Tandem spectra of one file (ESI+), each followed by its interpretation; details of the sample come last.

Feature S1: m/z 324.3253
55.0544: 8 C4H7+; 57.0700: 13 C4H9+; 62.0601: 100 C2H8NO+; 67.0543: 12 C5H7+; 69.0698: 18 C5H9+; 71.0855: 9 C5H11+; 81.0697: 20 C6H9+; 83.0853: 24 C6H11+;
95.0854: 20 C7H11+; 97.1010: 18 C7H13+; 107.0853: 6 C8H11+; 109.1010: 13 C8H13+; 111.1165: 9 C8H15+; 114.0913: 6 C6H12NO+; 121.1009: 8 C9H13+; 123.1165: 6 C9H15+;
135.1164: 10 C10H15+ loss of C11H27NO; 149.1324: 6 C11H17+ loss of C10H25NO; 284.2945: 13 C18H38NO+ loss of C3H4; 289.2880: 9 C21H37+ loss of H2O + NH3; 307.2992: 9 C21H39O+ loss of NH3; 324.3261: 30 precursor
Ion formula C21H42NO+; adduct and structure open. Confidence 0.99. Eluted at 9.0 min.

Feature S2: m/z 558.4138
69.0698: 13 C5H9+; 81.0697: 22 C6H9+; 83.0853: 13 C6H11+; 95.0853: 36 C7H11+; 107.0853: 19 C8H11+; 109.1010: 34 C8H13+; 119.0852: 14 C9H11+; 121.1009: 20 C9H13+;
123.1165: 24 C9H15+; 133.1009: 15 C10H13+; 135.1165: 13 C10H15+; 145.1010: 13 C11H13+; 147.1164: 18 C11H15+; 149.1321: 13 C11H17+; 161.1320: 12 C12H17+; 177.0880: 15;
213.1631: 21 C16H21+; 231.1738: 100 C16H23O+; 245.1895: 19 C17H25O+; 257.1892: 16 C18H25O+; 353.2828: 13 C25H37O+; 437.3766: 39 C31H49O+ loss of C3H7NO4
Ion formula C34H56NO5+; adduct and structure open. Confidence 1.00. Eluted at 9.1 min.

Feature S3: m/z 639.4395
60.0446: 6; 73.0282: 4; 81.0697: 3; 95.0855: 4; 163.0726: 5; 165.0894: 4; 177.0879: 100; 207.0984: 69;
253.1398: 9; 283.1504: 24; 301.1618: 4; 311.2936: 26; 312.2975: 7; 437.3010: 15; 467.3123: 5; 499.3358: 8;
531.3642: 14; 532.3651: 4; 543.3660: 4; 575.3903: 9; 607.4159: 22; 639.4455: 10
Unknown. Eluted at 9.3 min.

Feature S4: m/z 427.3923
69.0698: 28 C5H9+; 81.0697: 78 C6H9+; 83.0853: 20 C6H11+; 93.0698: 22 C7H9+; 95.0853: 88 C7H11+; 107.0852: 39 C8H11+; 109.1010: 100 C8H13+; 119.0855: 20 C9H11+;
121.1009: 49 C9H13+; 123.1165: 59 C9H15+; 127.1114: 23 C8H15O+; 135.1165: 53 C10H15+; 137.1323: 34 C10H17+; 149.1321: 56 C11H17+; 161.1321: 47 C12H17+; 163.1478: 38 C12H19+;
177.1633: 29 C13H21+; 191.1784: 20 C14H23+; 214.1070: 59; 231.2103: 21 C17H27+ loss of C13H24O; 410.2686: 21; 427.3927: 50 precursor
Ion C30H51O+, likely [M+H]+ of C30H50O; structure open. Class: Prenol lipids. Confidence 0.93. Eluted at 9.6 min.
Structure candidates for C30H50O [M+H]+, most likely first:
  Friedelin, CC1C(=O)CCC2C1(C)CCC1C2(C)CCC2(C)C3CC(C)(C)CCC3(C)CCC12C 0.29
  Germanicol, CC1(C)C=C2C3CCC4C5(C)CCC(O)C(C)(C)C5CCC4(C)C3(C)CCC2(C)CC1 0.08
  CC1C(=O)CCC2C1(C)CCC1(C)C3(C)CCC4(C)CCC(C)(C)CC4C3CCC21C 0.05
  CC1CC(C)(C)CC2C1CCC1(C)C3CCC4(C)C(C)C(=O)CCC4C3(C)CCC21C 0.03
  none of these 0.55

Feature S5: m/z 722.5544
67.0542: 57 C5H7+; 69.0698: 20 C5H9+; 81.0697: 49 C6H9+; 83.0853: 26 C6H11+; 93.0697: 29 C7H9+; 95.0853: 27 C7H11+; 107.0853: 19 C8H11+; 109.1010: 78 C8H13+;
121.1009: 23 C9H13+; 135.1165: 16 C10H15+; 145.0967: 25; 149.1321: 32 C11H17+; 163.0385: 67 C9H7O3+; 173.1169: 26 C9H17O3+; 195.1378: 14 C12H19O2+; 306.2783: 33 C20H36NO+;
423.2730: 100 C24H39O6+; 424.2740: 13; 493.3873: 72 C30H53O5+; 494.3916: 15; 533.4187: 70 C33H57O5+ loss of C9H19NO3; 534.4214: 14
Ion formula C42H76NO8+; adduct and structure open. Class: Glycerolipids. Confidence 0.93. Eluted at 10.2 min.

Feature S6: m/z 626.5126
60.0445: 7; 67.0542: 4 C5H7+; 69.0698: 9 C5H9+; 81.0696: 22 C6H9+; 83.0852: 4; 93.0697: 8 C7H9+; 95.0853: 20 C7H11+; 107.0855: 7 C8H11+;
109.1008: 21 C8H13+; 121.1009: 10 C9H13+; 123.0435: 4; 123.1165: 9 C9H15+; 127.1115: 3; 135.1167: 13 C10H15+; 137.1322: 9 C10H17+; 149.1319: 9 C11H17+;
161.1326: 3; 163.1477: 4; 177.1625: 4; 183.1012: 100 C10H15O3+; 191.1798: 3; 300.2890: 3
Precursor ion composition C40H68NO4+; no structure assigned. Eluted at 10.3 min.

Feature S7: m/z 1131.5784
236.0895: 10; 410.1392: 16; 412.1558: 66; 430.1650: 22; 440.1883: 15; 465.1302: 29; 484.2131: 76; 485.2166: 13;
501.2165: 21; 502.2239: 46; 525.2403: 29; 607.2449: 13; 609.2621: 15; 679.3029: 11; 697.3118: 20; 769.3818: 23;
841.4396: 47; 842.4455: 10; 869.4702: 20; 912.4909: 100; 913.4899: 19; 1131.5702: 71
No annotation. Eluted at 10.6 min.

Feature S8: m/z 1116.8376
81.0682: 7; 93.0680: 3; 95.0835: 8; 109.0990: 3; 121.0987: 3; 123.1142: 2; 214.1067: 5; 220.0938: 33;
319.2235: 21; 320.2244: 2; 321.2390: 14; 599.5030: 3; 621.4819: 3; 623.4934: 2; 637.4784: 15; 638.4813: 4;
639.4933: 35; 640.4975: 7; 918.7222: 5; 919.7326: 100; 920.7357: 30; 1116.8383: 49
Not annotated. Eluted at 11.2 min.

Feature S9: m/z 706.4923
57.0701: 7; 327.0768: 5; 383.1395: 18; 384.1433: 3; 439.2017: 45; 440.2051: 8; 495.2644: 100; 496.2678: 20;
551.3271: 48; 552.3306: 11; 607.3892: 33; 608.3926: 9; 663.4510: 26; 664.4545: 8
Not annotated. Eluted at 11.2 min.

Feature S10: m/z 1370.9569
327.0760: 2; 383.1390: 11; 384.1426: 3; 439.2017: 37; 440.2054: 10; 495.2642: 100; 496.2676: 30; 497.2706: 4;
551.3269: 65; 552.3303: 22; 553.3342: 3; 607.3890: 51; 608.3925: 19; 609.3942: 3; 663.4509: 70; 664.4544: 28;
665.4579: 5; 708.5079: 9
Not annotated. Eluted at 11.3 min.

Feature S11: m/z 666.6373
57.0700: 20 C4H9+; 60.0445: 100 C2H6NO+; 81.0697: 11 C6H9+; 264.2683: 46 C18H34N+; 265.2523: 10 C18H33O+; 282.2782: 53 C18H36NO+; 300.2887: 37 C18H38NO2+; 318.2992: 12 C18H40NO3+;
384.1412: 16; 385.1471: 23; 440.2071: 20; 441.2074: 31; 442.2116: 25; 496.2668: 15; 497.2711: 45; 498.2743: 60;
553.3338: 17; 554.3373: 30; 610.3974: 22; 648.6259: 44 C42H82NO3+ loss of H2O; 649.6328: 12; 666.6338: 11 precursor
Ion C42H84NO4+, likely [M+H]+ of C42H83NO4; structure open. Confidence 0.99. Eluted at 11.5 min.

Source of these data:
Species: Alternaria
MS platform: Q Exactive
Sample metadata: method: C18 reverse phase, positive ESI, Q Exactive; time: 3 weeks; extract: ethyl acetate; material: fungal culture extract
Title: Chemical and Genetic Fungal Diversity
Tags: LCMS, ALTERNARIA
